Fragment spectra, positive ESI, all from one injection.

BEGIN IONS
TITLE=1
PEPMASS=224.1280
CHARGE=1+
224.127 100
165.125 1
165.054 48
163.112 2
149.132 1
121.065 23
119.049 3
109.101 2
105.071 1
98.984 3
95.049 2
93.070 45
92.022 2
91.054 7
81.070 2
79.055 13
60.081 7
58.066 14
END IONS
Ion formula C12H18NO3+; adduct and structure open. Elutes at 153 s.
Peaks: m/z 58.066 C3H8N+; m/z 60.081 C3H10N+; m/z 79.055 C6H7+; m/z 91.054 C7H7+; m/z 93.070 C7H9+; m/z 109.101 C8H13+; m/z 119.049 C8H7O+; m/z 121.065 C8H9O+; m/z 165.054 C9H9O3+; m/z 224.127 C12H18NO3+ (precursor)
Chance of each structure for C12H18NO3 [M]+: tyrosine betaine, C[N+](C)(C)C(Cc1ccc(O)cc1)C(=O)O 10%; C[N+](C)(C)CC(OC(=O)O)c1ccccc1 (in silico) 5%; other 85%

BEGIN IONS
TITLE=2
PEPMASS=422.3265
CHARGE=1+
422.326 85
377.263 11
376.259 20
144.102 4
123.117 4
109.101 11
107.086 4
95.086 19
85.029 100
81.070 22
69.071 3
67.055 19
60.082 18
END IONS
Ion formula C25H44NO4+; adduct and structure open. Likely class: Fatty Acyls. Elutes at 162 s.
Peaks: m/z 60.082 C3H10N+; m/z 67.055 C5H7+; m/z 81.070 C6H9+; m/z 85.029 C4H5O2+; m/z 95.086 C7H11+; m/z 107.086 C8H11+; m/z 109.101 C8H13+; m/z 422.326 C25H44NO4+ (precursor)

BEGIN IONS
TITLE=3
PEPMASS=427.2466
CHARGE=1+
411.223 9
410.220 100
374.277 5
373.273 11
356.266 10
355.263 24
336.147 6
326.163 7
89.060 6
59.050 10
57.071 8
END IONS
Not annotated. Elutes at 132 s.

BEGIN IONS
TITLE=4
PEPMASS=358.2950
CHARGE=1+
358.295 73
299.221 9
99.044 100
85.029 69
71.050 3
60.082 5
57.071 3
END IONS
Ion formula C20H40NO4+; adduct and structure open. Likely class: Fatty Acyls. Elutes at 151 s.
Peaks: m/z 60.082 C3H10N+; m/z 85.029 C4H5O2+; m/z 99.044 C5H7O2+; m/z 358.295 C20H40NO4+ (precursor)

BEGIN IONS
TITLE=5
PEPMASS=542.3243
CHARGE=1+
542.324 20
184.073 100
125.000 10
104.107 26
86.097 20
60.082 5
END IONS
[M+H]+ of LPC 20:5, C28H48NO7P (rule-based lipid annotation). Elutes at 158 s.
Peaks: m/z 60.082 C3H10N+; m/z 86.097 C5H12N+; m/z 104.107 C5H14NO+; m/z 125.000 C2H6O4P+; m/z 184.073 C5H15NO4P+; m/z 542.324 C28H49NO7P+ (precursor)

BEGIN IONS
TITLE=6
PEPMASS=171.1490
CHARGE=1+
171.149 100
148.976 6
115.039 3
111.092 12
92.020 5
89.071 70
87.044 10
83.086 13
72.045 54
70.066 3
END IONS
Likely formula C9H18N2O ([M+H]+, ion C9H19N2O+). Elutes at 169 s.
Peaks: m/z 70.066 C4H8N+; m/z 72.045 C3H6NO+; m/z 83.086 C6H11+; m/z 89.071 C3H9N2O+; m/z 111.092 C6H11N2+; m/z 171.149 C9H19N2O+ (precursor)
Chance of each structure for C9H18N2O [M+H]+: 3-Cyclohexyl-1,1-dimethylurea, CN(C)C(=O)NC1CCCCC1 28%; other 72%

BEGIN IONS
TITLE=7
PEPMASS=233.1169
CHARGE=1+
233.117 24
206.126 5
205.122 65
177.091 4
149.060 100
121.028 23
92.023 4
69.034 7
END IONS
Ion formula C14H17O3+; adduct and structure open. Likely class: Organooxygen compounds. Elutes at 133 s.
Peaks: m/z 69.034 C4H5O+; m/z 121.028 C7H5O2+; m/z 149.060 C9H9O2+; m/z 205.122 C13H17O2+; m/z 233.117 C14H17O3+ (precursor)

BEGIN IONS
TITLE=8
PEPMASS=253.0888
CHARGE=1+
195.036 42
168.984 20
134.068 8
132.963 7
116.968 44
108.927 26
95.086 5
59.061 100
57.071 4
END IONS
No annotation. Elutes at 157 s.

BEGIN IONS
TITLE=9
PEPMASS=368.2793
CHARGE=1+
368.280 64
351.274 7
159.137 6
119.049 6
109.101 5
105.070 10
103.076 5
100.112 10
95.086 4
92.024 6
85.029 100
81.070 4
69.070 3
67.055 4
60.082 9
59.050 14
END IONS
Ion formula C21H38NO4+; adduct and structure open. Elutes at 138 s.
Peaks: m/z 59.050 C3H7O+; m/z 60.082 C3H10N+; m/z 81.070 C6H9+; m/z 85.029 C4H5O2+; m/z 95.086 C7H11+; m/z 100.112 C6H14N+; m/z 103.076 C5H11O2+; m/z 105.070 C8H9+; m/z 109.101 C8H13+; m/z 119.049 C8H7O+; m/z 368.280 C21H38NO4+ (precursor)

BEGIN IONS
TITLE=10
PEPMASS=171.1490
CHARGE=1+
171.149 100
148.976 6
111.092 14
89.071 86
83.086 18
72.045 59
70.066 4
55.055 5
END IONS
Likely formula C9H18N2O ([M+H]+, ion C9H19N2O+). Elutes at 151 s.
Peaks: m/z 55.055 C4H7+; m/z 70.066 C4H8N+; m/z 72.045 C3H6NO+; m/z 83.086 C6H11+; m/z 89.071 C3H9N2O+; m/z 111.092 C6H11N2+; m/z 171.149 C9H19N2O+ (precursor)
Chance of each structure for C9H18N2O [M+H]+: 3-Cyclohexyl-1,1-dimethylurea, CN(C)C(=O)NC1CCCCC1 28%; other 72%

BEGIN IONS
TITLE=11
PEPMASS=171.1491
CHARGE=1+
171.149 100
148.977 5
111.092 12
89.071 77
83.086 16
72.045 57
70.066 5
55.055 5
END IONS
Likely formula C9H18N2O ([M+H]+, ion C9H19N2O+). Elutes at 160 s.
Peaks: m/z 55.055 C4H7+; m/z 70.066 C4H8N+; m/z 72.045 C3H6NO+; m/z 83.086 C6H11+; m/z 89.071 C3H9N2O+; m/z 111.092 C6H11N2+; m/z 171.149 C9H19N2O+ (precursor)
Chance of each structure for C9H18N2O [M+H]+: 3-Cyclohexyl-1,1-dimethylurea, CN(C)C(=O)NC1CCCCC1 28%; other 72%

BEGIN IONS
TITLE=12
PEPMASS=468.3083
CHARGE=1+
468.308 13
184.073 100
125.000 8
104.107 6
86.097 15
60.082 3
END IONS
Lipid: LPC 14:0 (C22H46NO7P, [M+H]+). Elutes at 165 s.
Peaks: m/z 86.097 C5H12N+; m/z 104.107 C5H14NO+; m/z 125.000 C2H6O4P+; m/z 184.073 C5H15NO4P+; m/z 468.308 C22H47NO7P+ (precursor)

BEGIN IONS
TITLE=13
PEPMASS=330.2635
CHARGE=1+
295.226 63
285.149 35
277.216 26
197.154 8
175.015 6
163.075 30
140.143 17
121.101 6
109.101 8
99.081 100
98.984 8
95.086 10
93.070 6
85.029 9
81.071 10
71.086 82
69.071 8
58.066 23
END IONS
Ion formula C18H36NO4+; adduct and structure open. Elutes at 147 s.
Peaks: m/z 69.071 C5H9+; m/z 71.086 C5H11+; m/z 81.071 C6H9+; m/z 85.029 C4H5O2+; m/z 93.070 C7H9+; m/z 95.086 C7H11+; m/z 99.081 C6H11O+; m/z 109.101 C8H13+; m/z 121.101 C9H13+; m/z 163.075 C10H11O2+; m/z 197.154 C12H21O2+

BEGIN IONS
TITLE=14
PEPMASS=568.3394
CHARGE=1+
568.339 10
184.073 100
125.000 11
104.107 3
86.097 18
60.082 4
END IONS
lysophosphatidylcholine; LPC 22:6; C30H50NO7P; [M+H]+. Elutes at 171 s.
Peaks: m/z 86.097 C5H12N+; m/z 125.000 C2H6O4P+; m/z 184.073 C5H15NO4P+; m/z 568.339 C30H51NO7P+ (precursor)

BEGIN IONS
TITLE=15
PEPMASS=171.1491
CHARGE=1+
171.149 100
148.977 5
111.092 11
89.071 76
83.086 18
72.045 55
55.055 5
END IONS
Likely formula C9H18N2O ([M+H]+, ion C9H19N2O+). Elutes at 143 s.
Peaks: m/z 55.055 C4H7+; m/z 72.045 C3H6NO+; m/z 83.086 C6H11+; m/z 89.071 C3H9N2O+; m/z 111.092 C6H11N2+; m/z 171.149 C9H19N2O+ (precursor)
Chance of each structure for C9H18N2O [M+H]+: 3-Cyclohexyl-1,1-dimethylurea, CN(C)C(=O)NC1CCCCC1 28%; other 72%

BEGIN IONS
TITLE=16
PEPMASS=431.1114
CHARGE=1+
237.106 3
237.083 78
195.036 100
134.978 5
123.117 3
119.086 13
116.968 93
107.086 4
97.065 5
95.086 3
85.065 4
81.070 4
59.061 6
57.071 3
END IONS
No confident match or formula. Elutes at 170 s.

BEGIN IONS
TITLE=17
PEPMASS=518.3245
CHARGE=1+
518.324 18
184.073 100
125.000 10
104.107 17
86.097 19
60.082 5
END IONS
lysophosphatidylcholine; LPC 18:3; C26H48NO7P; [M+H]+. Elutes at 158 s.
Peaks: m/z 60.082 C3H10N+; m/z 86.097 C5H12N+; m/z 104.107 C5H14NO+; m/z 125.000 C2H6O4P+; m/z 184.073 C5H15NO4P+; m/z 518.324 C26H49NO7P+ (precursor)

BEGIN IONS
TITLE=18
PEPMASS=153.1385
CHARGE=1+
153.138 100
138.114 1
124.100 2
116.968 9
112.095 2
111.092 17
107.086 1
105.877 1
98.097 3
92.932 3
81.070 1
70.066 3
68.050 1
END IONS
Ion formula C9H17N2+; adduct and structure open. Elutes at 174 s.
Peaks: m/z 68.050 C4H6N+; m/z 70.066 C4H8N+; m/z 81.070 C6H9+; m/z 98.097 C6H12N+; m/z 107.086 C8H11+; m/z 111.092 C6H11N2+; m/z 153.138 C9H17N2+ (precursor)

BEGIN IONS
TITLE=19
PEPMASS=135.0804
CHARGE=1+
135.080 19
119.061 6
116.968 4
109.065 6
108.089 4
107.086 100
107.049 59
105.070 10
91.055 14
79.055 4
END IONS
Ion formula C9H11O+; adduct and structure open. Elutes at 144 s.
Peaks: m/z 91.055 C7H7+; m/z 105.070 C8H9+; m/z 107.049 C7H7O+; m/z 107.086 C8H11+; m/z 109.065 C7H9O+; m/z 135.080 C9H11O+ (precursor)

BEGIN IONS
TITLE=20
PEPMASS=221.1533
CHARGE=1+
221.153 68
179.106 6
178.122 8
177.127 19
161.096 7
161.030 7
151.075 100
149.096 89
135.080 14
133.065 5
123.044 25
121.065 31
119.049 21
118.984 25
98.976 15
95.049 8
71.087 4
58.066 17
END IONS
Likely formula C14H20O2 ([M+H]+, ion C14H21O2+). Elutes at 170 s.
Peaks: m/z 71.087 C5H11+; m/z 95.049 C6H7O+; m/z 119.049 C8H7O+; m/z 121.065 C8H9O+; m/z 123.044 C7H7O2+; m/z 133.065 C9H9O+; m/z 135.080 C9H11O+; m/z 149.096 C10H13O+; m/z 151.075 C9H11O2+; m/z 161.096 C11H13O+; m/z 177.127 C12H17O+; m/z 179.106 C11H15O2+; m/z 221.153 C14H21O2+ (precursor)

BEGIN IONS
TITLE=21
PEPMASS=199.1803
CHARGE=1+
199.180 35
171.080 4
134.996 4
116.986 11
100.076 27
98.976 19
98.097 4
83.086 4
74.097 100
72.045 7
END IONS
Likely formula C11H22N2O ([M+H]+, ion C11H23N2O+). Elutes at 165 s.
Peaks: m/z 72.045 C3H6NO+; m/z 74.097 C4H12N+; m/z 100.076 C5H10NO+; m/z 199.180 C11H23N2O+ (precursor)
Chance of each structure for C11H22N2O [M+H]+: 3-cyclohexyl-1,1-diethylurea, CCN(CC)C(=O)NC1CCCCC1 13%; other 87%

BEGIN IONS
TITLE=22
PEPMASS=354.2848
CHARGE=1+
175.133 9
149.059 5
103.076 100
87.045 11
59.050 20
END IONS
Likely formula C17H36O6 ([M+NH4]+, ion C17H40NO6+). Likely class: Organooxygen compounds. Elutes at 156 s.
Peaks: m/z 59.050 C3H7O+; m/z 87.045 C4H7O2+; m/z 103.076 C5H11O2+; m/z 175.133 C9H19O3+
Chance of each structure for C17H36O6 [M+NH4]+: CCCCOCCOCCOCOCCOCCOCCCC 42%; other 58%

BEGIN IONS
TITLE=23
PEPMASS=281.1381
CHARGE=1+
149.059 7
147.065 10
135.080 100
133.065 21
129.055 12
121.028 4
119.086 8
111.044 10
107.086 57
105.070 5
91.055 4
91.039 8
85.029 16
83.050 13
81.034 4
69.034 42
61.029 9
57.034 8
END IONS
Ion formula C15H21O5+; adduct and structure open. Elutes at 134 s.
Peaks: m/z 57.034 C3H5O+; m/z 61.029 C2H5O2+; m/z 69.034 C4H5O+; m/z 81.034 C5H5O+; m/z 83.050 C5H7O+; m/z 85.029 C4H5O2+; m/z 91.039 C3H7O3+; m/z 105.070 C8H9+; m/z 107.086 C8H11+; m/z 111.044 C6H7O2+; m/z 119.086 C9H11+; m/z 121.028 C7H5O2+; m/z 129.055 C6H9O3+; m/z 133.065 C9H9O+; m/z 135.080 C9H11O+; m/z 147.065 C6H11O4+; m/z 149.059 C9H9O2+

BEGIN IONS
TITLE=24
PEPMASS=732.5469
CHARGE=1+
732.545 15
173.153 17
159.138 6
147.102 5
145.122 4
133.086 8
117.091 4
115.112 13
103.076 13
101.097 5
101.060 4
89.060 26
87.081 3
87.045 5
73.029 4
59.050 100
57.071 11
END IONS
Likely formula C36H74O13 ([M+NH4]+, ion C36H78NO13+). Elutes at 160 s.
Peaks: m/z 57.071 C4H9+; m/z 59.050 C3H7O+; m/z 87.045 C4H7O2+; m/z 89.060 C4H9O2+; m/z 101.097 C6H13O+; m/z 103.076 C5H11O2+; m/z 115.112 C7H15O+; m/z 117.091 C6H13O2+; m/z 133.086 C6H13O3+; m/z 147.102 C7H15O3+; m/z 159.138 C9H19O2+; m/z 173.153 C10H21O2+; m/z 732.545 C36H78NO13+ (precursor)

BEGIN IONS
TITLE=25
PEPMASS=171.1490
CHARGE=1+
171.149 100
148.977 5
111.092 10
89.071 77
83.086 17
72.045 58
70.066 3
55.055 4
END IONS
Likely formula C9H18N2O ([M+H]+, ion C9H19N2O+). Elutes at 134 s.
Peaks: m/z 55.055 C4H7+; m/z 70.066 C4H8N+; m/z 72.045 C3H6NO+; m/z 83.086 C6H11+; m/z 89.071 C3H9N2O+; m/z 111.092 C6H11N2+; m/z 171.149 C9H19N2O+ (precursor)
Chance of each structure for C9H18N2O [M+H]+: 3-Cyclohexyl-1,1-dimethylurea, CN(C)C(=O)NC1CCCCC1 28%; other 72%

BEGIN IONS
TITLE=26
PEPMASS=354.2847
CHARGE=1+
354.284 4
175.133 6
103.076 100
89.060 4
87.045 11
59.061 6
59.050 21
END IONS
Likely formula C17H36O6 ([M+NH4]+, ion C17H40NO6+). Likely class: Organooxygen compounds. Elutes at 147 s.
Peaks: m/z 59.050 C3H7O+; m/z 87.045 C4H7O2+; m/z 103.076 C5H11O2+; m/z 175.133 C9H19O3+; m/z 354.284 C17H40NO6+ (precursor)
Chance of each structure for C17H36O6 [M+NH4]+: CCCCOCCOCCOCOCCOCCOCCCC 42%; other 58%

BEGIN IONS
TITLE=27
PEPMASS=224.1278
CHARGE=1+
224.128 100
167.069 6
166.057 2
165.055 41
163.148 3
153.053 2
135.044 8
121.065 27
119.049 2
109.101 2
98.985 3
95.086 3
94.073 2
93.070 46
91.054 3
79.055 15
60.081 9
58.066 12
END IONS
Ion formula C12H18NO3+; adduct and structure open. Elutes at 165 s.
Peaks: m/z 58.066 C3H8N+; m/z 60.081 C3H10N+; m/z 79.055 C6H7+; m/z 91.054 C7H7+; m/z 93.070 C7H9+; m/z 95.086 C7H11+; m/z 109.101 C8H13+; m/z 119.049 C8H7O+; m/z 121.065 C8H9O+; m/z 135.044 C8H7O2+; m/z 165.055 C9H9O3+; m/z 224.128 C12H18NO3+ (precursor)
Chance of each structure for C12H18NO3 [M]+: tyrosine betaine, C[N+](C)(C)C(Cc1ccc(O)cc1)C(=O)O 10%; C[N+](C)(C)CC(OC(=O)O)c1ccccc1 (in silico) 5%; other 85%

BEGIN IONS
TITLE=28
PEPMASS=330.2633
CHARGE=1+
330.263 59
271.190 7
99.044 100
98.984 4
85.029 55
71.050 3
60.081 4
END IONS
CAR 11:0, C18H35NO4, [M+H]+; acylcarnitine by its class-specific fragments. Elutes at 127 s.
Peaks: m/z 85.029 C4H5O2+; m/z 99.044 C5H7O2+; m/z 330.263 C18H36NO4+ (precursor)

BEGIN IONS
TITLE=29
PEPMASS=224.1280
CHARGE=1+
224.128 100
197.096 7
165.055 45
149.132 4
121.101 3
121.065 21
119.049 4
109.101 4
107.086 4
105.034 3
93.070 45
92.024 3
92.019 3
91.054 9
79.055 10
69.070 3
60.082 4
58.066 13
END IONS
Ion formula C12H18NO3+; adduct and structure open. Elutes at 140 s.
Peaks: m/z 58.066 C3H8N+; m/z 60.082 C3H10N+; m/z 69.070 C5H9+; m/z 79.055 C6H7+; m/z 91.054 C7H7+; m/z 93.070 C7H9+; m/z 105.034 C7H5O+; m/z 107.086 C8H11+; m/z 109.101 C8H13+; m/z 119.049 C8H7O+; m/z 121.065 C8H9O+; m/z 121.101 C9H13+; m/z 149.132 C11H17+; m/z 165.055 C9H9O3+; m/z 224.128 C12H18NO3+ (precursor)
Chance of each structure for C12H18NO3 [M]+: tyrosine betaine, C[N+](C)(C)C(Cc1ccc(O)cc1)C(=O)O 10%; C[N+](C)(C)CC(OC(=O)O)c1ccccc1 (in silico) 5%; other 85%

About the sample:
Sample origin: Homo sapiens
MS platform: Q-Exactive MS
Study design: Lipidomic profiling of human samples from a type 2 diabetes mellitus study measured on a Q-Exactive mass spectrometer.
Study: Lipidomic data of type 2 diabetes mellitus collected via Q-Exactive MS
